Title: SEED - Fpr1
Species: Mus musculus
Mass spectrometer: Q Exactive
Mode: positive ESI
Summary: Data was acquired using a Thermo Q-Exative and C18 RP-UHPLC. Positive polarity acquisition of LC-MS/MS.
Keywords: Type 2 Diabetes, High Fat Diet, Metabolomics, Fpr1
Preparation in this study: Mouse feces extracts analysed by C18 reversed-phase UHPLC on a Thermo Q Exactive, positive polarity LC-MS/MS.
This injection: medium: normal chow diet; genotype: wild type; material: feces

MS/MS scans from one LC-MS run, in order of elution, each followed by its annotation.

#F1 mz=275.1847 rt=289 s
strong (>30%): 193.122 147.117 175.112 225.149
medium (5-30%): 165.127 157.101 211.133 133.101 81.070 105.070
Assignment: Ion C14H27O5+, likely [M+H]+ of C14H26O5; structure open. Likely class: Fatty Acyls. Confidence 0.99.
Ranked candidates for C14H26O5 [M+H]+: 0.18 dimethyl 3-hydroxydodecanedioate, COC(=O)CCCCCCCCC(O)CC(=O)OC; 0.82 something else
Peaks: 81.070 C6H9+; 105.070 C8H9+; 133.101 C10H13+; 147.117 C11H15+; 157.101 C12H13+; 165.127 C11H17O+; 175.112 C12H15O+; 193.122 C12H17O2+ loss of C2H10O3; 211.133 C12H19O3+ loss of C2H8O2; 225.149 C13H21O3+ loss of CH6O2

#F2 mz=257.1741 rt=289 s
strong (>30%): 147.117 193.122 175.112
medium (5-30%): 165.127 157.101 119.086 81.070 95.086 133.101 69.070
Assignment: Ion C14H25O4+, likely [M+H]+ of C14H24O4; structure open. Likely class: Fatty Acyls. Confidence 0.92.
Ranked candidates for C14H24O4 [M+H]+: 0.17 dimethyl (E)-dodec-2-enedioate, COC(=O)C=CCCCCCCCCC(=O)OC; 0.05 dimethyl (E)-5,6-dimethyldec-5-enedioate, COC(=O)CCCC(C)=C(C)CCCC(=O)OC; 0.03 dimethyl 6-methylideneundecanedioate, C=C(CCCCC(=O)OC)CCCCC(=O)OC; 0.75 something else
Peaks: 69.070 C5H9+; 81.070 C6H9+; 95.086 C7H11+; 119.086 C9H11+; 133.101 C10H13+; 147.117 C11H15+; 157.101 C12H13+; 165.127 C11H17O+ loss of C3H8O3; 175.112 C12H15O+ loss of C2H10O3; 193.122 C12H17O2+ loss of C2H8O2

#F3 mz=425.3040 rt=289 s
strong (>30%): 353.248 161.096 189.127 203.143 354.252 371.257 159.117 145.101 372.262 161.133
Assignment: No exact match. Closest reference: 9-acetyl-17-hydroxy-10,14-dimethyl-20-oxahexacyclo[11.9.0.0<2,10>.0<4,9>.0<14, 19>.0<19,21>]docosane, CC(=O)C12CCCCC1CC1C3CC4OC45CC(O)CCC5(C)C3CCC12C ([M+H-H2O]+ 369.2788), shifted by +56.0262 (+C3H4O). Ion formula C28H41O3+. The scaffold is a hypothesis.
Peaks: 145.101 C11H13+; 159.117 C12H15+; 161.096 C11H13O+; 161.133 C12H17+; 189.127 C13H17O+; 203.143 C14H19O+

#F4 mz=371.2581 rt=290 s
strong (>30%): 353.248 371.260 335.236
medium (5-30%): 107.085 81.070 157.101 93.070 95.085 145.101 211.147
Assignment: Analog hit: Muricholic acid | CC(CCC(=O)O)C1CCC2C3C(O)C(O)C4CC(O)CCC4(C)C3CCC12C | [M+H-2H2O]+ | delta -2.0157 | -H2. Ion formula C24H35O3+. The scaffold is a hypothesis. Possibly an in-source product of F3.
Peaks: 81.070 C6H9+; 93.070 C7H9+; 95.085 C7H11+; 107.085 C8H11+; 145.101 C11H13+; 157.101 C12H13+; 211.147 C16H19+; 335.236 C24H31O+ loss of 2 H2O; 353.248 C24H33O2+ loss of H2O; 371.260 C24H35O3+ (precursor)

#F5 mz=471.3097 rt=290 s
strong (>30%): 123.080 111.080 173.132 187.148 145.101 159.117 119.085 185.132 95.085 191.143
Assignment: The ion is C29H43O5+. Confidence 0.94.
Peaks: 95.085 C7H11+; 111.080 C7H11O+; 119.085 C9H11+; 123.080 C8H11O+; 145.101 C11H13+; 159.117 C12H15+; 173.132 C13H17+; 185.132 C14H17+; 187.148 C14H19+; 191.143 C13H19O+

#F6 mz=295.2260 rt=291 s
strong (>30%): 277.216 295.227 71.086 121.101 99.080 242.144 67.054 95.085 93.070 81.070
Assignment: The ion is C18H31O3+. Likely class: Fatty Acyls. Confidence 1.00.
Peaks: 67.054 C5H7+; 71.086 C5H11+; 81.070 C6H9+; 93.070 C7H9+; 95.085 C7H11+; 99.080 C6H11O+; 121.101 C9H13+; 277.216 C18H29O2+ loss of H2O; 295.227 C18H31O3+ (precursor)

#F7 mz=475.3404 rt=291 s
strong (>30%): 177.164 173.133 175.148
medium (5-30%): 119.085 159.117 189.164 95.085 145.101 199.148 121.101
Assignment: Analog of ilexgeninA (CC1CCC2(C(=O)O)CCC3(C)C(=CCC4C5(C)CCC(O)C(C)(C(=O)O)C5CCC43C)C2C1(C)O); mass difference -27.9949, -CO. So [M+H]+ of C29H46O5. The scaffold is a hypothesis.
Peaks: 95.085 C7H11+; 119.085 C9H11+; 121.101 C9H13+; 145.101 C11H13+; 159.117 C12H15+; 173.133 C13H17+; 175.148 C13H19+; 177.164 C13H21+; 189.164 C14H21+; 199.148 C15H19+

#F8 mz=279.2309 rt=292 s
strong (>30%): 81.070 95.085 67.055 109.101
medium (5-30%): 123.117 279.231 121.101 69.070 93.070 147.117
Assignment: The ion is C18H31O2+. Likely class: Fatty Acyls. Confidence 1.00.
Peaks: 67.055 C5H7+; 69.070 C5H9+; 81.070 C6H9+; 93.070 C7H9+; 95.085 C7H11+; 109.101 C8H13+; 121.101 C9H13+; 123.117 C9H15+; 147.117 C11H15+; 279.231 C18H31O2+ (precursor)

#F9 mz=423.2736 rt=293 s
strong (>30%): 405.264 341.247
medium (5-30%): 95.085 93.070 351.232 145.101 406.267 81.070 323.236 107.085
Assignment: Ion C24H39O6+, likely [M+H]+ of C24H38O6; structure open. Confidence 0.95.
Peaks: 81.070 C6H9+; 93.070 C7H9+; 95.085 C7H11+; 107.085 C8H11+; 145.101 C11H13+; 323.236 C23H31O+; 341.247 C23H33O2+ loss of CH6O4; 351.232 C24H31O2+ loss of H8O4; 405.264 C24H37O5+ loss of H2O

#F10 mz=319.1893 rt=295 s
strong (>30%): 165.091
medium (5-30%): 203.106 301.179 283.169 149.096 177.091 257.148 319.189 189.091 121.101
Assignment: The ion is C19H27O4+. Confidence 1.00.
Peaks: 121.101 C9H13+; 149.096 C10H13O+; 165.091 C10H13O2+; 177.091 C11H13O2+; 189.091 C12H13O2+; 203.106 C13H15O2+; 283.169 C19H23O2+ loss of 2 H2O; 301.179 C19H25O3+ loss of H2O; 319.189 C19H27O4+ (precursor)

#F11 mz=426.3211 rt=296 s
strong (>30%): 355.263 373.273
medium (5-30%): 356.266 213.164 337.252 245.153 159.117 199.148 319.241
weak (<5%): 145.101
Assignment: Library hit: cholic acid; C24H40O5; [M+NH4]+; CC(CCC(=O)O)C1CCC2C3C(O)CC4CC(O)CCC4(C)C3CC(O)C12C. Compound class: Lipids and lipid-like molecules > Steroids and steroid derivatives.
Peaks: 145.101 C11H13+; 159.117 C12H15+; 199.148 C15H19+; 213.164 C16H21+; 337.252 C24H33O+ loss of H11NO4; 355.263 C24H35O2+ loss of H9NO3; 373.273 C24H37O3+ loss of 2 H2O + NH3

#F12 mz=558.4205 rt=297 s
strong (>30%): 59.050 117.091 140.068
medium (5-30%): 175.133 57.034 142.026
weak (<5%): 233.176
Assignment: Best structure, with high confidence: PPG (9), CC(O)COC(C)COC(C)COC(C)COC(C)COC(C)COC(C)COC(C)COC(C)CO (C27H56O10, [M+NH4]+). Likely class: Organooxygen compounds. Confidence 0.94.
Ranked candidates for C27H56O10 [M+NH4]+: 0.94 PPG (9), CC(O)COC(C)COC(C)COC(C)COC(C)COC(C)COC(C)COC(C)COC(C)CO; 0.06 something else
Peaks: 57.034 C3H5O+; 59.050 C3H7O+; 117.091 C6H13O2+; 175.133 C9H19O3+

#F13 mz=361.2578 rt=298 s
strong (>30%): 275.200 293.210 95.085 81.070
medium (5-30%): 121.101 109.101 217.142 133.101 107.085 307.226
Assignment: Ion C19H37O6+, likely [M+H]+ of C19H36O6; structure open. Likely class: Fatty Acyls. Confidence 0.96.
Peaks: 81.070 C6H9+; 95.085 C7H11+; 107.085 C8H11+; 109.101 C8H13+; 121.101 C9H13+; 133.101 C10H13+; 217.142 C11H21O4+; 275.200 C18H27O2+ loss of CH10O4; 293.210 C18H29O3+ loss of CH8O3; 307.226 C19H31O3+ loss of 3 H2O

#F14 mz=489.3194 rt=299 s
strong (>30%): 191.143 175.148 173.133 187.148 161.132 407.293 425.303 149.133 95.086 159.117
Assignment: Ion C29H45O6+, likely [M+H]+ of C29H44O6; structure open. Confidence 0.92.
Ranked candidates for C29H44O6 [M+H]+: 0.16 CC1(C)CCC2(C(=O)O)CCC3=C(CCC4C3(C)CCC3C4(C)CC(O)C(O)C3(C)C(=O)O)C2C1; 0.84 something else
Peaks: 95.086 C7H11+; 149.133 C11H17+; 159.117 C12H15+; 161.132 C12H17+; 173.133 C13H17+; 175.148 C13H19+; 187.148 C14H19+; 191.143 C13H19O+; 407.293 C28H39O2+ loss of CH6O4; 425.303 C28H41O3+ loss of CH2O2 + H2O

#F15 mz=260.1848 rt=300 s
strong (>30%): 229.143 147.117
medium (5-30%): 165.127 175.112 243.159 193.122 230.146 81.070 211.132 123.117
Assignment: The ion is C13H26NO4+. Confidence 1.00.
Peaks: 81.070 C6H9+; 123.117 C9H15+; 147.117 C11H15+; 165.127 C11H17O+ loss of C2H9NO3; 175.112 C12H15O+ loss of CH11NO3; 193.122 C12H17O2+ loss of CH9NO2; 211.132 C12H19O3+ loss of CH7NO; 229.143 C12H21O4+ loss of CH5N; 243.159 C13H23O4+ loss of NH3

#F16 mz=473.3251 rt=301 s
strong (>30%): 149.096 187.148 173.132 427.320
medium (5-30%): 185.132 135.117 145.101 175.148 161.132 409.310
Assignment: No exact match. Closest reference: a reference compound, C=C(C)C1CCC2(C(=O)O)CCC3(C)C(CCC4C5(C)CCC(=O)C(C)(C)C5C(O)CC43C)C12 ([M+H]+ 471.3469), shifted by +1.9793 (+O -CH2). Formula C29H44O5, [M+H]+. Treat the relationship as a lead only.
Peaks: 135.117 C10H15+; 145.101 C11H13+; 149.096 C10H13O+; 161.132 C12H17+; 173.132 C13H17+; 175.148 C13H19+; 185.132 C14H17+; 187.148 C14H19+; 409.310 C28H41O2+ loss of CH2O2 + H2O

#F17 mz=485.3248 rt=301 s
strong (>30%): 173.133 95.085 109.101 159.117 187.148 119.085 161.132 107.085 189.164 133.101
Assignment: Level 3: related to the [M+H-H2O]+ ion of Asiatic Acid, CC1CCC2(C(=O)O)CCC3(C)C(=CCC4C5(C)CC(O)C(O)C(C)(CO)C5CCC43C)C2C1C, with +O -H2 (+13.9793 Da). That gives C30H45O5+. Most simply CH2 oxidized to a carbonyl, position undetermined. The formula is firmer than the structure.
Peaks: 95.085 C7H11+; 107.085 C8H11+; 109.101 C8H13+; 119.085 C9H11+; 133.101 C10H13+; 159.117 C12H15+; 161.132 C12H17+; 173.133 C13H17+; 187.148 C14H19+; 189.164 C14H21+

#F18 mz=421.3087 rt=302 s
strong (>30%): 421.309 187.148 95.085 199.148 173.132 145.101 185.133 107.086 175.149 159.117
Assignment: The ion is C29H41O2+. Confidence 0.99.
Peaks: 95.085 C7H11+; 107.086 C8H11+; 145.101 C11H13+; 159.117 C12H15+; 173.132 C13H17+; 175.149 C13H19+; 185.133 C14H17+; 187.148 C14H19+; 199.148 C15H19+; 421.309 C29H41O2+ (precursor)

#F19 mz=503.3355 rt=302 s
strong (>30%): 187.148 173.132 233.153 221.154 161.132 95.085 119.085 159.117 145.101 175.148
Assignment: Level 3: C30H46O6 | [M+H]+ | ilexgeninA or isomer | CC1CCC2(C(=O)O)CCC3(C)C(=CCC4C5(C)CCC(O)C(C)(C(=O)O)C5CCC43C)C2C1(C)O. Belongs to Lipids and lipid-like molecules > Prenol lipids.
Peaks: 95.085 C7H11+; 119.085 C9H11+; 145.101 C11H13+; 159.117 C12H15+; 161.132 C12H17+; 173.132 C13H17+; 175.148 C13H19+; 187.148 C14H19+; 221.154 C14H21O2+

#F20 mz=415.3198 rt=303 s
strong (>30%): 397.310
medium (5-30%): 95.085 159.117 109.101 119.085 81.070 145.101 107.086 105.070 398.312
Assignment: The ion is C27H43O3+. Likely class: Steroids and steroid derivatives. Confidence 1.00.
Peaks: 81.070 C6H9+; 95.085 C7H11+; 105.070 C8H9+; 107.086 C8H11+; 109.101 C8H13+; 119.085 C9H11+; 145.101 C11H13+; 159.117 C12H15+; 397.310 C27H41O2+ loss of H2O

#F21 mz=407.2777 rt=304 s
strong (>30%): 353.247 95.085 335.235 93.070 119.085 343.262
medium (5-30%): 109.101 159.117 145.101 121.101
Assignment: Ion C24H39O5+, likely [M+H]+ of C24H38O5; structure open. Likely class: Steroids and steroid derivatives. Confidence 0.95.
Ranked candidates for C24H38O5 [M+H]+: 0.14 CC(CCC(=O)O)C1CCC2C3C(=O)C(O)C4CC(O)CCC4(C)C3CCC12C; 0.06 3alpha,12beta-Dihydroxy-11-oxo-5beta-cholan-24-oic Acid, CC(CCC(=O)O)C1CCC2C3CCC4CC(O)CCC4(C)C3C(=O)C(O)C12C; 0.04 7-Ketodeoxycholic acid, CC(CCC(=O)O)C1CCC2C3C(=O)CC4CC(O)CCC4(C)C3CC(O)C12C; 0.04 CC(CCC(=O)O)C1CCC2C3CCC4CC(O)CCC4(C)C3CC(=O)OC12C; 0.72 something else
Peaks: 93.070 C7H9+; 95.085 C7H11+; 109.101 C8H13+; 119.085 C9H11+; 121.101 C9H13+; 145.101 C11H13+; 159.117 C12H15+; 335.235 C24H31O+ loss of H8O4; 343.262 C23H35O2+ loss of CH2O2 + H2O; 353.247 C24H33O2+ loss of 3 H2O

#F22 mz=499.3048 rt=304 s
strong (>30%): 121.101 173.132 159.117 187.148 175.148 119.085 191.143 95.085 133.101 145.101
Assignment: The ion is C30H43O6+. Likely class: Prenol lipids. Confidence 1.00.
Peaks: 95.085 C7H11+; 119.085 C9H11+; 121.101 C9H13+; 133.101 C10H13+; 145.101 C11H13+; 159.117 C12H15+; 173.132 C13H17+; 175.148 C13H19+; 187.148 C14H19+; 191.143 C13H19O+

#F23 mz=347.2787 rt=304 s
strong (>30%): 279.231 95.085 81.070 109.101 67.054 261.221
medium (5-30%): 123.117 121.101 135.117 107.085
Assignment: Ion C19H39O5+, likely [M+H]+ of C19H38O5; structure open. Likely class: Fatty Acyls. Confidence 0.99.
Ranked candidates for C19H38O5 [M+H]+: 0.04 methyl 9,10,18-trihydroxyoctadecanoate, COC(=O)CCCCCCCC(O)C(O)CCCCCCCCO; 0.04 9,18-dihydroxy-10-methoxyoctadecanoic acid, COC(CCCCCCCCO)C(O)CCCCCCCC(=O)O; 0.04 10,18-dihydroxy-9-methoxyoctadecanoic acid, COC(CCCCCCCC(=O)O)C(O)CCCCCCCCO; 0.88 something else
Peaks: 67.054 C5H7+; 81.070 C6H9+; 95.085 C7H11+; 107.085 C8H11+; 109.101 C8H13+; 121.101 C9H13+; 123.117 C9H15+; 135.117 C10H15+; 261.221 C18H29O+ loss of CH10O4; 279.231 C18H31O2+ loss of CH8O3

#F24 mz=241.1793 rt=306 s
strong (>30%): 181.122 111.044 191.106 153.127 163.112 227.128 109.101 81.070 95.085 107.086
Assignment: The ion is C14H25O3+. Confidence 0.99.
Peaks: 81.070 C6H9+; 95.085 C7H11+; 107.086 C8H11+; 109.101 C8H13+; 111.044 C6H7O2+; 153.127 C10H17O+ loss of C4H8O2; 163.112 C11H15O+ loss of C3H10O2; 181.122 C11H17O2+ loss of C3H8O

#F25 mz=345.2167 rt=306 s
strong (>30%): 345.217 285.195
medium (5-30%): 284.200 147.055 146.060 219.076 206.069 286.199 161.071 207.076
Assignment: Ion C20H29N2O3+, likely [M+H]+ of C20H28N2O3; structure open. Confidence 0.85.
Peaks: 146.060 C9H8NO+; 147.055 C8H7N2O+; 161.071 C9H9N2O+; 206.069 C10H10N2O3+•; 207.076 C10H11N2O3+; 219.076 C11H11N2O3+; 284.200 C19H26NO+ loss of CH3NO2; 285.195 C18H25N2O+ loss of C2H4O2; 345.217 C20H29N2O3+ (precursor)

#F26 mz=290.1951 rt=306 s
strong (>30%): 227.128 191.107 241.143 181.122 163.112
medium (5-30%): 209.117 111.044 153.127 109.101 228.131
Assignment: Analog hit: 4-Oxododecanedioic acid | O=C(O)CCCCCCCC(=O)CCC(=O)O | [M+NH4]+ | delta +28.0313 | +C2H4. Ion C14H28NO5+, neutral C14H24O5. The link is tentative.
Peaks: 109.101 C8H13+; 111.044 C6H7O2+; 153.127 C10H17O+; 163.112 C11H15O+; 181.122 C11H17O2+; 191.107 C12H15O2+ loss of C2H13NO3; 209.117 C12H17O3+ loss of C2H11NO2; 227.128 C12H19O4+ loss of C2H9NO

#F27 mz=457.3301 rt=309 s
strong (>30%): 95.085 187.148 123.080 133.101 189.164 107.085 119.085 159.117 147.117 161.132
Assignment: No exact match. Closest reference: Asiatic Acid, CC1CCC2(C(=O)O)CCC3(C)C(=CCC4C5(C)CC(O)C(O)C(C)(CO)C5CCC43C)C2C1C ([M+H-H2O]+ 471.3469), shifted by -14.0157 (-CH2). Ion formula C29H45O4+. The scaffold is a hypothesis.
Peaks: 95.085 C7H11+; 107.085 C8H11+; 119.085 C9H11+; 133.101 C10H13+; 147.117 C11H15+; 159.117 C12H15+; 161.132 C12H17+; 187.148 C14H19+; 189.164 C14H21+

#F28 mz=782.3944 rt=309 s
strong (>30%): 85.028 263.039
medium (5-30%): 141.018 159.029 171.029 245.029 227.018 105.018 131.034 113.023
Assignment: Ion C39H60NO15+, likely [M+NH4]+ of C39H56O15; structure open. Confidence 0.92.
Peaks: 85.028 C4H5O2+; 105.018 C3H5O4+; 113.023 C5H5O3+; 131.034 C5H7O4+; 141.018 C6H5O4+; 159.029 C6H7O5+; 171.029 C7H7O5+; 227.018 C9H7O7+; 245.029 C9H9O8+; 263.039 C9H11O9+

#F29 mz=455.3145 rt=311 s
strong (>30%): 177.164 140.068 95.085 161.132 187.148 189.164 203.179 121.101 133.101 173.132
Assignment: The ion is C29H43O4+. Confidence 1.00.
Peaks: 95.085 C7H11+; 121.101 C9H13+; 133.101 C10H13+; 161.132 C12H17+; 173.132 C13H17+; 177.164 C13H21+; 187.148 C14H19+; 189.164 C14H21+; 203.179 C15H23+

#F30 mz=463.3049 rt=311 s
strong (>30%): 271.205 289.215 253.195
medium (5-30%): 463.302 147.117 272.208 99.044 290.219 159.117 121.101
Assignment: The ion is C27H43O6+. Likely class: Steroids and steroid derivatives. Confidence 0.97.
Peaks: 99.044 C5H7O2+; 121.101 C9H13+; 147.117 C11H15+; 159.117 C12H15+; 253.195 C19H25+; 271.205 C19H27O+; 289.215 C19H29O2+; 463.302 C27H43O6+ (precursor)
